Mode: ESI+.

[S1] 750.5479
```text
• 81.070 — 5 (C6H9+)
• 97.066 — 5 (C6H9O+)
• 131.091 — 7
• 148.084 — 5
• 151.147 — 5 (C11H19+)
• 155.179 — 5 (C11H23+)
• 173.131 — 5 (C13H17+)
• 176.945 — 6
• 184.076 — 16 (C12H10NO+)
• 185.138 — 7
• 269.229 — 6 (C20H29+)
• 297.133 — 5
• 302.792 — 5
• 312.970 — 6
• 330.276 — 6
• 332.221 — 6 (C20H30NO3+)
• 361.275 — 100 (C23H37O3+)
• 362.281 — 27
• 364.255 — 10
• 385.270 — 11
• 387.290 — 40 (C25H39O3+)
• 388.315 — 6
• 390.274 — 33 (C20H41NO4P+)
• 391.277 — 8
• 392.304 — 14
• 402.866 — 6
• 469.082 — 6
• 506.750 — 7
• 609.523 — 21 (C41H69O3+)
• 609.579 — 8
• 610.550 — 11
• 710.388 — 7
• 711.368 — 8
• 747.527 — 6
• 748.517 — 8
• 750.541 — 41 (C43H77NO7P+ (precursor))
```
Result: Composition C43H77NO7P+; not identified further. Estimated probability 0.90. Eluted at 6.0 min.

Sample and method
Species: Homo sapiens
Instrument: maXis
Preparation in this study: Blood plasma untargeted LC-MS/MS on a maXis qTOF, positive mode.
Sample metadata: method: LC-MS/MS positive mode maXis; time: 005 min after dosing; treatment: probe drugs (omeprazole, dextromethorphan, caffeine, midazolam); clinical group: before antibiotics; material: blood plasma
Data set: INN - Drug Metabolism Blood
